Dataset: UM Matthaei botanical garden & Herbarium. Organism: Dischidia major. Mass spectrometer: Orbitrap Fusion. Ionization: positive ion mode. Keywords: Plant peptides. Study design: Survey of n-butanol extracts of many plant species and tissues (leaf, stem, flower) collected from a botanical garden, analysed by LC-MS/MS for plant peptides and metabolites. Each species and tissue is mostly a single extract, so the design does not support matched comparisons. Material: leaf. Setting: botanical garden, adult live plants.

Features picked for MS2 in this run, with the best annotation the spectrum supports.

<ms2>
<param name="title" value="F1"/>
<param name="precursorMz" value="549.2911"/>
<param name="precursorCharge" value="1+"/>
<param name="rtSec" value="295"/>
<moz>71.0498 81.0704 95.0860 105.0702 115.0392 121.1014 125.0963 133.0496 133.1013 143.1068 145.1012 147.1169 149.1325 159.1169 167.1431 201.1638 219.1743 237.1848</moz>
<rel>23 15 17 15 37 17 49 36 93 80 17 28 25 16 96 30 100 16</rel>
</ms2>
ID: Composition C26H45O12+; not identified further. Likely class: Prenol lipids. Confidence 0.90.
Ranked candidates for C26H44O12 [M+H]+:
  CC1=CCC(OC2OCC(O)C(O)C2O)C2(C)C(O)CC(C(C)C)C(OC3OC(CO)C(O)C(O)C3O)C12, p=18%
  not listed, p=82%
Fragment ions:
  71.0498 C4H7O+
  81.0704 C6H9+
  95.0860 C7H11+
  105.0702 C8H9+
  115.0392 C5H7O3+
  121.1014 C9H13+
  125.0963 C8H13O+
  133.0496 C5H9O4+
  133.1013 C10H13+
  143.1068 C8H15O2+
  145.1012 C11H13+
  147.1169 C11H15+
  149.1325 C11H17+
  159.1169 C12H15+
  167.1431 C11H19O+
  201.1638 C15H21+
  219.1743 C15H23O+
  237.1848 C15H25O2+

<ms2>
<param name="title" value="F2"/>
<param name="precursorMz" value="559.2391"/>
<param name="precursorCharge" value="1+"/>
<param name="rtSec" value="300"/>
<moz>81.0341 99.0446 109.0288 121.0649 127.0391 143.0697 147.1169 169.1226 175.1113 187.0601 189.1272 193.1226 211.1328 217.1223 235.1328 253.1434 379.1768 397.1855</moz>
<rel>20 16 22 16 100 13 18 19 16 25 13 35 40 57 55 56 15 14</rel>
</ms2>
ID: Composition C26H39O13+; not identified further. Confidence 0.99.
Fragment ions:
  81.0341 C5H5O+
  99.0446 C5H7O2+
  109.0288 C6H5O2+
  121.0649 C8H9O+
  143.0697 C7H11O3+
  147.1169 C11H15+
  169.1226 C10H17O2+
  175.1113 C12H15O+
  187.0601 C8H11O5+
  189.1272 C13H17O+
  193.1226 C12H17O2+
  211.1328 C12H19O3+
  217.1223 C14H17O2+
  235.1328 C14H19O3+
  253.1434 C14H21O4+
  379.1768 C20H27O7+
  397.1855 C20H29O8+

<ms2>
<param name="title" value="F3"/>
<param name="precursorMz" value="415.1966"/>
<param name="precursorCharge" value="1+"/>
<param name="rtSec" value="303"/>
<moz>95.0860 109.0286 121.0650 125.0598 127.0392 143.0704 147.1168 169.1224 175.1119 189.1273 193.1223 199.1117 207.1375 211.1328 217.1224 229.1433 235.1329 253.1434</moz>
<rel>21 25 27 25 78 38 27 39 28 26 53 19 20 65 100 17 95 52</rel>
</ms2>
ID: Composition C20H31O9+; not identified further. Confidence 1.00.
Fragment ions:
  95.0860 C7H11+
  109.0286 C6H5O2+
  121.0650 C8H9O+
  125.0598 C7H9O2+
  143.0704 C7H11O3+
  147.1168 C11H15+
  169.1224 C10H17O2+
  175.1119 C12H15O+
  189.1273 C13H17O+
  193.1223 C12H17O2+
  199.1117 C14H15O+
  207.1375 C13H19O2+
  211.1328 C12H19O3+
  217.1224 C14H17O2+
  229.1433 C12H21O4+
  235.1329 C14H19O3+
  253.1434 C14H21O4+

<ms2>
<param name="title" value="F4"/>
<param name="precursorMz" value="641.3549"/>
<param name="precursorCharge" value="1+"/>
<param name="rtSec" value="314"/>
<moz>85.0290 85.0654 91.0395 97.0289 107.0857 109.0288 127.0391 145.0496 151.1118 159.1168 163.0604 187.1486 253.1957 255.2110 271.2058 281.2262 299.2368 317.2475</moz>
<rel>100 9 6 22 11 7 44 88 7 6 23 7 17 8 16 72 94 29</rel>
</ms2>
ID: Likely formula C33H52O12 ([M+H]+, ion C33H53O12+). Likely class: Steroids and steroid derivatives. Confidence 0.94.
Fragment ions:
  85.0290 C4H5O2+
  85.0654 C5H9O+
  91.0395 C3H7O3+
  97.0289 C5H5O2+
  107.0857 C8H11+
  109.0288 C6H5O2+
  145.0496 C6H9O4+
  151.1118 C10H15O+
  159.1168 C12H15+
  163.0604 C6H11O5+
  187.1486 C14H19+
  253.1957 C19H25+
  255.2110 C19H27+
  271.2058 C19H27O+
  281.2262 C21H29+
  299.2368 C21H31O+
  317.2475 C21H33O2+

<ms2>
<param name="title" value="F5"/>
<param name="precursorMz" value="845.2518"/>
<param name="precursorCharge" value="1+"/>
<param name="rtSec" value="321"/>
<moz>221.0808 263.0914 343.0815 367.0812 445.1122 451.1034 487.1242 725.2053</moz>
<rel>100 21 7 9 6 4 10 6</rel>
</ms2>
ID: Likely formula C40H44O20 ([M+H]+, ion C40H45O20+). Confidence 0.97.
Ranked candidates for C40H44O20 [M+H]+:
  COc1cc(-c2cc(=O)c3c(O)c(C4OC(CO)C(O)C(O)C4O)c(O)c(C4OC(CO)C(O)C(O)C4OC(=O)C=Cc4cc(OC)c(OC)c(OC)c4)c3o2)ccc1O (in silico), p=13%
  not listed, p=87%
Fragment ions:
  221.0808 C12H13O4+
  263.0914 C14H15O5+
  343.0815 C18H15O7+
  367.0812 C20H15O7+
  445.1122 C22H21O10+
  451.1034 C24H19O9+
  487.1242 C24H23O11+
  725.2053 C36H37O16+

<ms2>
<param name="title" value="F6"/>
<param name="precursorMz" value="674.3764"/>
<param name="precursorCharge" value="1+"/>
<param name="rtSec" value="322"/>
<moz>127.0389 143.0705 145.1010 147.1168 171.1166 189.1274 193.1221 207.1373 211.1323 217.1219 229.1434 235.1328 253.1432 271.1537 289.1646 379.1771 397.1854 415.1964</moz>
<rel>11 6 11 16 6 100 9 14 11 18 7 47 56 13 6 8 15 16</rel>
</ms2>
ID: Likely formula C33H52O13 ([M+NH4]+, ion C33H56NO13+). Confidence 0.95.
Fragment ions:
  143.0705 C7H11O3+
  145.1010 C11H13+
  147.1168 C11H15+
  171.1166 C13H15+
  189.1274 C13H17O+
  193.1221 C12H17O2+
  207.1373 C13H19O2+
  211.1323 C12H19O3+
  217.1219 C14H17O2+
  229.1434 C12H21O4+
  235.1328 C14H19O3+
  253.1432 C14H21O4+
  271.1537 C14H23O5+
  289.1646 C14H25O6+
  379.1771 C20H27O7+
  397.1854 C20H29O8+
  415.1964 C20H31O9+

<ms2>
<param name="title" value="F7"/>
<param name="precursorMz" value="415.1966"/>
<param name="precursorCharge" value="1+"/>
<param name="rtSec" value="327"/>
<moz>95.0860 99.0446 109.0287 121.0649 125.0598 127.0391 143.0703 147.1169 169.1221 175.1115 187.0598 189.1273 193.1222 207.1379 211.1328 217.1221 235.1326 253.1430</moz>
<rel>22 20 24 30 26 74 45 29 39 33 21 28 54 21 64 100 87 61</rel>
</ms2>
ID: Composition C20H31O9+; not identified further. Confidence 1.00.
Fragment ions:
  95.0860 C7H11+
  99.0446 C5H7O2+
  109.0287 C6H5O2+
  121.0649 C8H9O+
  125.0598 C7H9O2+
  143.0703 C7H11O3+
  147.1169 C11H15+
  169.1221 C10H17O2+
  175.1115 C12H15O+
  187.0598 C8H11O5+
  189.1273 C13H17O+
  193.1222 C12H17O2+
  207.1379 C13H19O2+
  211.1328 C12H19O3+
  217.1221 C14H17O2+
  235.1326 C14H19O3+
  253.1430 C14H21O4+

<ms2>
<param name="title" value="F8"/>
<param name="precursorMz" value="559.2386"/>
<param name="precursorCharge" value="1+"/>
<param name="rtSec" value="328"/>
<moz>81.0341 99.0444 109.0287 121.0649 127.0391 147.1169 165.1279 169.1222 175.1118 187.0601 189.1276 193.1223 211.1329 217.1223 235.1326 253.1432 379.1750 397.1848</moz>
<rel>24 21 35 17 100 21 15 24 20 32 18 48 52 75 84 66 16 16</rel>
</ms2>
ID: Composition C26H39O13+; not identified further. Confidence 0.99.
Fragment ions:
  81.0341 C5H5O+
  99.0444 C5H7O2+
  109.0287 C6H5O2+
  121.0649 C8H9O+
  147.1169 C11H15+
  165.1279 C11H17O+
  169.1222 C10H17O2+
  175.1118 C12H15O+
  187.0601 C8H11O5+
  189.1276 C13H17O+
  193.1223 C12H17O2+
  211.1329 C12H19O3+
  217.1223 C14H17O2+
  235.1326 C14H19O3+
  253.1432 C14H21O4+
  379.1750 C20H27O7+
  397.1848 C20H29O8+

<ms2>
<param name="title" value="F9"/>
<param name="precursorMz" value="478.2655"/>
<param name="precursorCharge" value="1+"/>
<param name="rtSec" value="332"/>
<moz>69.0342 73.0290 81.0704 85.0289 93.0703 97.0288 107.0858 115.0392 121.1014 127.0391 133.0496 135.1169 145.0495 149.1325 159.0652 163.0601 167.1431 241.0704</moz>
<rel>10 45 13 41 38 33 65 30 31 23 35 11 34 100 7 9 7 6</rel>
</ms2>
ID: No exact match. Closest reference: [(1S,5R)-6,6-Dimethylbicyclo[3.1.1]hept-2-en-2-yl]methyl 6-O-alpha-L-arabinopyranosyl-beta-D-glucopyranoside, CC1(C)C2CC=C(COC3OC(COC4OCC(O)C(O)C4O)C(O)C(O)C3O)C1C2 ([M+NH4]+ 464.2490), shifted by +14.0157 (+CH2). (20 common, 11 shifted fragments) Ion C22H40NO10+, neutral C22H36O10. Probably one more CH2 (methylated form or homolog); the site is not known. The formula is firmer than the structure.
Fragment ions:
  69.0342 C4H5O+
  73.0290 C3H5O2+
  85.0289 C4H5O2+
  93.0703 C7H9+
  97.0288 C5H5O2+
  107.0858 C8H11+
  115.0392 C5H7O3+
  121.1014 C9H13+
  133.0496 C5H9O4+
  135.1169 C10H15+
  145.0495 C6H9O4+
  149.1325 C11H17+
  159.0652 C7H11O4+
  163.0601 C6H11O5+
  167.1431 C11H19O+
  241.0704 C11H13O6+

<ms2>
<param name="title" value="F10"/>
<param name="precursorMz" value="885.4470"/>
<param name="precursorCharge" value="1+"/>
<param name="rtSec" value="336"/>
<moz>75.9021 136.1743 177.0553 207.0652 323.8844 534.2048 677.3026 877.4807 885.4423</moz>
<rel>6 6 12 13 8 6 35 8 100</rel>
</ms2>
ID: Not annotated.

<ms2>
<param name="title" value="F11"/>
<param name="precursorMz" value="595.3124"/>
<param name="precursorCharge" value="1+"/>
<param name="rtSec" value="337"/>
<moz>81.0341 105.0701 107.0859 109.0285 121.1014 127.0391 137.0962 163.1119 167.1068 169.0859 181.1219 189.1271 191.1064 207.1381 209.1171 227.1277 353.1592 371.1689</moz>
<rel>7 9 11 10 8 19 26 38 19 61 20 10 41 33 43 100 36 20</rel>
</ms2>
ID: Composition C31H47O11+; not identified further. This ion alone may not settle the call. Confidence 0.91.
Fragment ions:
  81.0341 C5H5O+
  105.0701 C8H9+
  107.0859 C8H11+
  109.0285 C6H5O2+
  121.1014 C9H13+
  137.0962 C9H13O+
  163.1119 C11H15O+
  167.1068 C10H15O2+
  169.0859 C9H13O3+
  181.1219 C11H17O2+
  189.1271 C13H17O+
  191.1064 C12H15O2+
  207.1381 C13H19O2+
  209.1171 C12H17O3+
  227.1277 C12H19O4+
  353.1592 C18H25O7+
  371.1689 C18H27O8+

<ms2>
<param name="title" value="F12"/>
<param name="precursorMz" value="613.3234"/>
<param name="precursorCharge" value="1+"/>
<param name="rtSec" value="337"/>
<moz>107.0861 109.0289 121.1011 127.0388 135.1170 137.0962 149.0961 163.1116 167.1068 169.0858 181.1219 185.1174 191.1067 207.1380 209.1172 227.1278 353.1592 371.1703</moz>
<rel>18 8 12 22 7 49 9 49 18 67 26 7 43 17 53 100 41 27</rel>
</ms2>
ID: Composition C31H49O12+; not identified further. Confidence 0.96.
Fragment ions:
  107.0861 C8H11+
  109.0289 C6H5O2+
  121.1011 C9H13+
  135.1170 C10H15+
  137.0962 C9H13O+
  149.0961 C10H13O+
  163.1116 C11H15O+
  167.1068 C10H15O2+
  169.0858 C9H13O3+
  181.1219 C11H17O2+
  185.1174 C10H17O3+
  191.1067 C12H15O2+
  207.1380 C13H19O2+
  209.1172 C12H17O3+
  227.1278 C12H19O4+
  353.1592 C18H25O7+
  371.1703 C18H27O8+

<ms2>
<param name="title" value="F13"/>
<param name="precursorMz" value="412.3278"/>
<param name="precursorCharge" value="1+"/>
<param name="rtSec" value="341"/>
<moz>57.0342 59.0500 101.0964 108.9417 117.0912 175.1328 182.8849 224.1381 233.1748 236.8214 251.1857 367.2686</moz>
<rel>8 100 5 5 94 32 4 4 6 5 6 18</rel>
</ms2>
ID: Likely formula C20H42O7 ([M+NH4]+, ion C20H46NO7+). Likely class: Organooxygen compounds. Confidence 0.97.
Ranked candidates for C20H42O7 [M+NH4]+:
  CCOC(C)COC(C)COC(C)COC(C)COC(C)COC(C)CO, p=24%
  CCOCC(C)OCC(C)OCC(C)OCC(C)OCC(C)OCC(C)O, p=20%
  not listed, p=56%
Fragment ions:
  57.0342 C3H5O+
  59.0500 C3H7O+
  101.0964 C6H13O+
  117.0912 C6H13O2+
  175.1328 C9H19O3+
  251.1857 C12H27O5+
  367.2686 C18H39O7+

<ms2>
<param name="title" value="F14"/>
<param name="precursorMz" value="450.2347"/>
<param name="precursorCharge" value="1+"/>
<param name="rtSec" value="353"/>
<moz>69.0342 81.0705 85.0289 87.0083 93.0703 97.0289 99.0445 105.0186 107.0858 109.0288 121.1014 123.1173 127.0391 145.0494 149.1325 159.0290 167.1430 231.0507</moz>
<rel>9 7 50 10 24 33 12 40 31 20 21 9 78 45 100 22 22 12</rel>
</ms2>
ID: Likely formula C20H32O10 ([M+NH4]+, ion C20H36NO10+). Confidence 0.99.
Fragment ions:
  69.0342 C4H5O+
  81.0705 C6H9+
  85.0289 C4H5O2+
  87.0083 C3H3O3+
  93.0703 C7H9+
  97.0289 C5H5O2+
  99.0445 C5H7O2+
  105.0186 C3H5O4+
  107.0858 C8H11+
  109.0288 C6H5O2+
  121.1014 C9H13+
  123.1173 C9H15+
  145.0494 C6H9O4+
  149.1325 C11H17+
  159.0290 C6H7O5+
  167.1430 C11H19O+
  231.0507 C9H11O7+

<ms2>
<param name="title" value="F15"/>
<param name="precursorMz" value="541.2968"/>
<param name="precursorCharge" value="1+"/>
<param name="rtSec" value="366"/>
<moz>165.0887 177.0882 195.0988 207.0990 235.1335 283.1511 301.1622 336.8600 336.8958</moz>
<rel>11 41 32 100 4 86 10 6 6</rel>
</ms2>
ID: No confident match or formula.

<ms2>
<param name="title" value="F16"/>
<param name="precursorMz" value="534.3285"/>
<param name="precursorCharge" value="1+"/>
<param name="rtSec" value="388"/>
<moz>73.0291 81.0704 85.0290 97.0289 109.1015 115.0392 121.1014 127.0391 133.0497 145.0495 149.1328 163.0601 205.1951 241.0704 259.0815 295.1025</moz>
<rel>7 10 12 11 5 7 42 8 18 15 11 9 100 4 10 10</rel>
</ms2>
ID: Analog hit: Linalyl beta-vicianoside | C=CC(C)(CCC=C(C)C)OC1OC(COC2OCC(O)C(O)C2O)C(O)C(O)C1O | [M+NH4]+ | delta +68.0626 | +C5H8. 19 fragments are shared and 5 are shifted. So [M+NH4]+ of C26H44O10. The scaffold is a hypothesis.
Fragment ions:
  73.0291 C3H5O2+
  81.0704 C6H9+
  85.0290 C4H5O2+
  97.0289 C5H5O2+
  109.1015 C8H13+
  115.0392 C5H7O3+
  121.1014 C9H13+
  133.0497 C5H9O4+
  145.0495 C6H9O4+
  149.1328 C11H17+
  163.0601 C6H11O5+
  205.1951 C15H25+
  241.0704 C11H13O6+
  259.0815 C11H15O7+
  295.1025 C11H19O9+

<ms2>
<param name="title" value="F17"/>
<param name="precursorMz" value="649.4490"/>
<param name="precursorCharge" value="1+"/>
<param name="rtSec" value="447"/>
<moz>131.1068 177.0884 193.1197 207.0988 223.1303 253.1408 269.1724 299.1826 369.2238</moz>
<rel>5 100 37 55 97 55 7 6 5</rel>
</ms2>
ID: Not annotated.

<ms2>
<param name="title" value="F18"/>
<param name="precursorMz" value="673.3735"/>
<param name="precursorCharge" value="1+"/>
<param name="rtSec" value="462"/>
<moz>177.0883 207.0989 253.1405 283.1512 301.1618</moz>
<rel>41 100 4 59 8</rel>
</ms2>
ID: No confident match or formula.

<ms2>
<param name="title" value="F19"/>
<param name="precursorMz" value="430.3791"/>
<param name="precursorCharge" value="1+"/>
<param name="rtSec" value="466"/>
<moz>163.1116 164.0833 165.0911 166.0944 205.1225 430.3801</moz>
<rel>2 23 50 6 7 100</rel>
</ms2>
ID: No confident match or formula.

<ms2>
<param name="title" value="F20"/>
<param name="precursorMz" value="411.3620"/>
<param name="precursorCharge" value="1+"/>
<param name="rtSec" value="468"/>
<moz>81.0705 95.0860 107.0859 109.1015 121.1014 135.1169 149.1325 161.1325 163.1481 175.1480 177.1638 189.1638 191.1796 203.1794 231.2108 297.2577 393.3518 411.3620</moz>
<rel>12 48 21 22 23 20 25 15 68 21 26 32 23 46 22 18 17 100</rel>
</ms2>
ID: Composition C29H47O+; not identified further. Likely class: Prenol lipids. Confidence 1.00.
Fragment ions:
  81.0705 C6H9+
  95.0860 C7H11+
  107.0859 C8H11+
  109.1015 C8H13+
  121.1014 C9H13+
  135.1169 C10H15+
  149.1325 C11H17+
  161.1325 C12H17+
  163.1481 C12H19+
  175.1480 C13H19+
  177.1638 C13H21+
  189.1638 C14H21+
  191.1796 C14H23+
  203.1794 C15H23+
  231.2108 C17H27+
  297.2577 C22H33+
  393.3518 C29H45+
  411.3620 C29H47O+ precursor
